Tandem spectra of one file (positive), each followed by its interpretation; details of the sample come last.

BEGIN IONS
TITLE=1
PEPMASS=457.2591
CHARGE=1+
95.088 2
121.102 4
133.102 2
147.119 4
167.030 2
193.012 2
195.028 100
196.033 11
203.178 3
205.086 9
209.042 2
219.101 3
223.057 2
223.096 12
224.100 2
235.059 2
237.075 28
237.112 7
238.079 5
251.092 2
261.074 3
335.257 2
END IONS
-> Tentative composition C27H37O6+. Estimated probability 0.59. Retention time: 405 s.
Peaks: 195.028: C9H7O5+; 205.086: C12H13O3+; 223.096: C12H15O4+; 237.075: C12H13O5+; 237.112: C13H17O4+

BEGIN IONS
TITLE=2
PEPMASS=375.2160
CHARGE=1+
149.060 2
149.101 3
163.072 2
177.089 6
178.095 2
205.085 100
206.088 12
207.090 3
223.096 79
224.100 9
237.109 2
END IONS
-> Ion formula C22H31O5+; adduct and structure open. Estimated probability 0.97. Retention time: 414 s.
Peaks: 205.085: C12H13O3+; 223.096: C12H15O4+

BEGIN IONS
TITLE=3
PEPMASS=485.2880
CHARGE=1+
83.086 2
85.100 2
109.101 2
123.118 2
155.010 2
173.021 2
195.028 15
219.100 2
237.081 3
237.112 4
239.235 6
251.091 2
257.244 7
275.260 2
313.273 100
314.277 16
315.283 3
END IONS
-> LPG 16:0, C22H45O9P, [M+H]+ (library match). Branching and the place of the chain on the backbone are not determined. Retention time: 420 s.
Peaks: 109.101: C8H13+; 155.010: C3H8O5P+; 173.021: C3H10O6P+; 313.273: C19H37O3+

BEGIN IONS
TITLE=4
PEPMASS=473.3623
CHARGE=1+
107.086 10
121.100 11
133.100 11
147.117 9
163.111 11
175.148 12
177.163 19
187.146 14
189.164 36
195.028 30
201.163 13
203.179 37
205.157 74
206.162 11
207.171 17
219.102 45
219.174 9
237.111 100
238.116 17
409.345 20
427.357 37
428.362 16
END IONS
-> Ion C30H49O4+, likely [M+H]+ of C30H48O4; structure open. Likely class: Prenol lipids. Estimated probability 0.98. Retention time: 437 s.
Peaks: 107.086: C8H11+; 121.100: C9H13+; 133.100: C10H13+; 147.117: C11H15+; 163.111: C11H15O+; 175.148: C13H19+; 177.163: C13H21+; 189.164: C14H21+; 201.163: C15H21+; 203.179: C15H23+; 205.157: C14H21O+; 219.102: C13H15O3+; 219.174: C15H23O+; 237.111: C13H17O4+; 409.345: C29H45O+ loss of CH2O2 + H2O; 427.357: C29H47O2+ loss of CH2O2
Possible structures for C30H48O4 [M+H]+ (probability): Maslinic acid, CC1(C)CCC2(C(=O)O)CCC3(C)C(=CCC4C5(C)CC(O)C(O)C(C)(C)C5CCC43C)C2C1: 0.28; Corosolic acid, CC1CCC2(C(=O)O)CCC3(C)C(=CCC4C5(C)CC(O)C(O)C(C)(C)C5CCC43C)C2C1C: 0.15; Hederagenin, CC1(C)CCC2(C(=O)O)CCC3(C)C(=CCC4C5(C)CCC(O)C(C)(CO)C5CCC43C)C2C1: 0.07; 24-hydroxyursolic acid, CC1CCC2(C(=O)O)CCC3(C)C(=CCC4C5(C)CCC(O)C(C)(CO)C5CCC43C)C2C1C: 0.04; Pomolic acid, CC1CCC2(C(=O)O)CCC3(C)C(=CCC4C5(C)CCC(O)C(C)(C)C5CCC43C)C2C1(C)O: 0.04; not listed: 0.42

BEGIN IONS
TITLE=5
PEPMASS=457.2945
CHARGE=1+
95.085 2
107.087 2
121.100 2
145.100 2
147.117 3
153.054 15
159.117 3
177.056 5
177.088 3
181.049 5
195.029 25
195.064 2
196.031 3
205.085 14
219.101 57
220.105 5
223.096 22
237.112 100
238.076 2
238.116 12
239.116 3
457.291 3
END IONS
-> Ion formula C28H41O5+; adduct and structure open. Estimated probability 0.93. Retention time: 447 s.
Peaks: 153.054: C8H9O3+; 181.049: C9H9O4+; 195.029: C9H7O5+; 205.085: C12H13O3+; 219.101: C13H15O3+; 223.096: C12H15O4+; 237.112: C13H17O4+; 457.291: C28H41O5+ (precursor)

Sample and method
Source given for the study: food metagenome
Acquired on: maXis
Extract: ethanol
Treatment: raw
Method: dilution 1x
Material: Red Guava
Project: GFOP - Food - Plate16 fruit/veg
Keywords: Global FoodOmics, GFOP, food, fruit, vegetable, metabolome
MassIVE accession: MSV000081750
